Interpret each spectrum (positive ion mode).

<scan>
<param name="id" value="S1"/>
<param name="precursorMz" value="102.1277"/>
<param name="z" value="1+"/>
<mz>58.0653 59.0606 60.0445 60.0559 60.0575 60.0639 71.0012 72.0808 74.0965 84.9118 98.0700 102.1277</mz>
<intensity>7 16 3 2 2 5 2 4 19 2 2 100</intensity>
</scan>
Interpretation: Likely formula C6H15N ([M+H]+, ion C6H16N+). Retention 755 s.
Peak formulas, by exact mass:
102.1277 C6H16N+ (precursor)
74.0965 C4H12N+ loss of C2H4
72.0808 C4H10N+ loss of C2H6
58.0653 C3H8N+ loss of C3H8
Chance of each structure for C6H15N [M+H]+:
Triethylamine, CCN(CC)CC 0.46
something else 0.54

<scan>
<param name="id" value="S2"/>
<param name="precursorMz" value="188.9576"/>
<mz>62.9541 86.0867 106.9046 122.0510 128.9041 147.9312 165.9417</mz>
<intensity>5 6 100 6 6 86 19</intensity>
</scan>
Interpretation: Unknown. Retention 757 s.

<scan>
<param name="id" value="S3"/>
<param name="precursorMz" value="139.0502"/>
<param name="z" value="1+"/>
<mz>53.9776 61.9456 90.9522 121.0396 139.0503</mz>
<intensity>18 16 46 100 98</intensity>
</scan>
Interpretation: Likely formula C6H6N2O2 ([M+H]+, ion C6H7N2O2+). Retention 760 s.
Peak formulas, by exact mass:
139.0503 C6H7N2O2+ (precursor)
121.0396 C6H5N2O+ loss of H2O
Chance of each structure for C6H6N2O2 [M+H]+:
Urocanic acid, O=C(O)C=Cc1cnc[nH]1 0.36
Nicoxamat, O=C(NO)c1cccnc1 0.08
2-aminonicotinic acid, Nc1ncccc1C(=O)O 0.06
something else 0.50

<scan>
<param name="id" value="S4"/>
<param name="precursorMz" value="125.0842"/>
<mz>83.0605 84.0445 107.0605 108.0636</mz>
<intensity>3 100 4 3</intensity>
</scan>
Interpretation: Unassigned. Retention 780 s.

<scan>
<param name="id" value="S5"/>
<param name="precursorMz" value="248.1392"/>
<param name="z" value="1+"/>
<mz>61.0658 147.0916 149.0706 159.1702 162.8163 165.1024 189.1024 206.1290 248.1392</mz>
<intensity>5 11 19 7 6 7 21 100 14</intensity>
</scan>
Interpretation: Likely formula C13H17N3O2 ([M+H]+, ion C13H18N3O2+). Retention 784 s.
Peak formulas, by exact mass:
248.1392 C13H18N3O2+ (precursor)
206.1290 C11H16N3O+ loss of C2H2O
189.1024 C11H13N2O+ loss of C2H5NO
165.1024 C9H13N2O+ loss of C4H5NO
149.0706 C8H9N2O+ loss of C5H9NO
147.0916 C9H11N2+
61.0658 C3H9O+

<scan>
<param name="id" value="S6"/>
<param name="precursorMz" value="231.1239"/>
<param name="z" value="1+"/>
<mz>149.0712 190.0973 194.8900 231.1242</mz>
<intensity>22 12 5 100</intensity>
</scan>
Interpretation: Ion formula C12H15N4O+; adduct and structure open. Retention 790 s.
Peak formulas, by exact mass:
231.1242 C12H15N4O+ (precursor)
190.0973 C10H12N3O+ loss of C2H3N
149.0712 C8H9N2O+ loss of C4H6N2

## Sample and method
Source: Komagataella phaffii
Instrument: Q Exactive HF
Preparation in this study: HILIC separation on ACQUITY UPLC BEH Amide column (2.1x100 mm, 1.7 um); A: water, 10 mM ammonium formate, 0.1% formic acid; B: 80% acetonitrile, same additives; Q Exactive HF, data-dependent MS/MS.
Method: HILIC BEH Amide, positive mode, ddMS2, Q Exactive HF
Carbon isotope: 12C (unlabelled)
Dataset: Komagataella phaffii metabolites BEH Amide 10mM HCOONH4 15min
Tags: yeast, HILIC, metabolites
